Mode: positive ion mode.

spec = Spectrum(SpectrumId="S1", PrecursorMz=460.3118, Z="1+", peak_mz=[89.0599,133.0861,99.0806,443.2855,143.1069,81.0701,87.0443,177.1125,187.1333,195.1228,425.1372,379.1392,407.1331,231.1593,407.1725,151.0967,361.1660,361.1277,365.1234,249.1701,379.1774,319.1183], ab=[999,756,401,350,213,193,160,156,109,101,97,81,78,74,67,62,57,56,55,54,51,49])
Likely formula C20H42O10 ([M+NH4]+, ion C20H46NO10+). Estimated probability 0.99. Observed at 4.8 min.
Peaks:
81.0701 = C6H9+
87.0443 = C4H7O2+
89.0599 = C4H9O2+
99.0806 = C6H11O+
133.0861 = C6H13O3+
143.1069 = C8H15O2+
151.0967 = C6H15O4+
177.1125 = C8H17O4+
187.1333 = C10H19O3+
195.1228 = C8H19O5+
231.1593 = C12H23O4+
249.1701 = C12H25O5+
443.2855 = C20H43O10+ (loss of NH3)

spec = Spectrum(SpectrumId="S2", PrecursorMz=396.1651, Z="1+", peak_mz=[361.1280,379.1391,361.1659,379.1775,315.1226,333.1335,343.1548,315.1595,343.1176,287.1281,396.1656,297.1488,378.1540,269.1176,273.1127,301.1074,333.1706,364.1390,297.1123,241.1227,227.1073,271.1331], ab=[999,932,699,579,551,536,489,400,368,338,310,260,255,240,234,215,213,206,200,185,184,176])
Ion formula C19H26NO8+; adduct and structure open. Estimated probability 0.99. Observed at 4.7 min.
Peaks:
227.1073 = C15H15O2+ (loss of C4H11NO6)
241.1227 = C16H17O2+ (loss of C3H9NO6)
269.1176 = C17H17O3+ (loss of C2H9NO5)
271.1331 = C17H19O3+ (loss of C2H7NO5)
273.1127 = C16H17O4+ (loss of C3H9NO4)
287.1281 = C17H19O4+ (loss of C2H7NO4)
297.1123 = C18H17O4+ (loss of CH9NO4)
301.1074 = C17H17O5+ (loss of C2H9NO3)
315.1226 = C18H19O5+ (loss of CH7NO3)
333.1335 = C18H21O6+ (loss of CH5NO2)
343.1176 = C19H19O6+ (loss of 2 H2O + NH3)
361.1280 = C19H21O7+ (loss of H2O + NH3)
364.1390 = C18H22NO7+ (loss of CH4O)
378.1540 = C19H24NO7+ (loss of H2O)
379.1391 = C19H23O8+ (loss of NH3)
396.1656 = C19H26NO8+ (precursor)

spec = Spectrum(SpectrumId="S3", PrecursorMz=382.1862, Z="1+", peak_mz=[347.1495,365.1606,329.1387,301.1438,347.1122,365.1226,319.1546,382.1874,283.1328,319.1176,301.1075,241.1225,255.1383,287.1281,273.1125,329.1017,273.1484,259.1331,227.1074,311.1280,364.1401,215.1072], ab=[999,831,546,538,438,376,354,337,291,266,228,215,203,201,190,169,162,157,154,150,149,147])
Ion formula C19H28NO7+; adduct and structure open. Estimated probability 1.00. Observed at 4.8 min.
Peaks:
215.1072 = C14H15O2+ (loss of C5H13NO5)
241.1225 = C16H17O2+ (loss of C3H11NO5)
255.1383 = C17H19O2+ (loss of C2H9NO5)
259.1331 = C16H19O3+ (loss of C3H9NO4)
273.1125 = C16H17O4+ (loss of C3H11NO3)
273.1484 = C17H21O3+ (loss of C2H7NO4)
283.1328 = C18H19O3+ (loss of CH9NO4)
287.1281 = C17H19O4+ (loss of C2H9NO3)
301.1075 = C17H17O5+ (loss of C2H11NO2)
301.1438 = C18H21O4+ (loss of CH7NO3)
311.1280 = C19H19O4+ (loss of H9NO3)
319.1176 = C17H19O6+ (loss of C2H9NO)
319.1546 = C18H23O5+ (loss of CH5NO2)
329.1387 = C19H21O5+ (loss of 2 H2O + NH3)
347.1495 = C19H23O6+ (loss of H2O + NH3)
365.1606 = C19H25O7+ (loss of NH3)
382.1874 = C19H28NO7+ (precursor)

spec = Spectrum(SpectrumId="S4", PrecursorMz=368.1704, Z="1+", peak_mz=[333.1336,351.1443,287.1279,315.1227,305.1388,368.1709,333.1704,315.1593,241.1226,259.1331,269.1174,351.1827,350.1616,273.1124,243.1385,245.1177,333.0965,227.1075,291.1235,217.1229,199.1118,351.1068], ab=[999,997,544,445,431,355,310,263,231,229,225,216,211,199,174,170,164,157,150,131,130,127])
Ion formula C18H26NO7+; adduct and structure open. Estimated probability 1.00. Observed at 4.8 min.
Peaks:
199.1118 = C14H15O+ (loss of C4H11NO6)
217.1229 = C14H17O2+ (loss of C4H9NO5)
227.1075 = C15H15O2+ (loss of C3H11NO5)
241.1226 = C16H17O2+ (loss of C2H9NO5)
243.1385 = C16H19O2+ (loss of C2H7NO5)
245.1177 = C15H17O3+ (loss of C3H9NO4)
259.1331 = C16H19O3+ (loss of C2H7NO4)
269.1174 = C17H17O3+ (loss of CH9NO4)
273.1124 = C16H17O4+ (loss of C2H9NO3)
287.1279 = C17H19O4+ (loss of CH7NO3)
291.1235 = C16H19O5+ (loss of C2H7NO2)
305.1388 = C17H21O5+ (loss of CH5NO2)
315.1227 = C18H19O5+ (loss of 2 H2O + NH3)
333.1336 = C18H21O6+ (loss of H2O + NH3)
351.1443 = C18H23O7+ (loss of NH3)
368.1709 = C18H26NO7+ (precursor)

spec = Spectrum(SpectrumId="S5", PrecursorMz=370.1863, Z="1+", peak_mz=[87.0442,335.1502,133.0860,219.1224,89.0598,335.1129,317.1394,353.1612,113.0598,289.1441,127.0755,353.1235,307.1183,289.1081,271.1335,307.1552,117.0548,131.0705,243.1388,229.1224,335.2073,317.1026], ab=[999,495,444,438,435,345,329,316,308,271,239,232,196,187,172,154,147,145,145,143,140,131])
Likely formula C18H24O7 ([M+NH4]+, ion C18H28NO7+). Estimated probability 0.99. Observed at 4.7 min.
Peaks:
87.0442 = C4H7O2+
89.0598 = C4H9O2+
113.0598 = C6H9O2+
117.0548 = C5H9O3+
127.0755 = C7H11O2+
131.0705 = C6H11O3+
133.0860 = C6H13O3+
219.1224 = C10H19O5+ (loss of C8H9NO2)
229.1224 = C15H17O2+ (loss of C3H11NO5)
243.1388 = C16H19O2+ (loss of C2H9NO5)
271.1335 = C17H19O3+ (loss of CH9NO4)
289.1081 = C16H17O5+ (loss of C2H11NO2)
289.1441 = C17H21O4+ (loss of CH7NO3)
307.1183 = C16H19O6+ (loss of C2H9NO)
307.1552 = C17H23O5+ (loss of CH5NO2)
317.1394 = C18H21O5+ (loss of 2 H2O + NH3)
335.1502 = C18H23O6+ (loss of H2O + NH3)

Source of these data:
Source given for the study: Ocean Environmental Samples
MS platform: Q Exactive
Method: Q Exactive
Title: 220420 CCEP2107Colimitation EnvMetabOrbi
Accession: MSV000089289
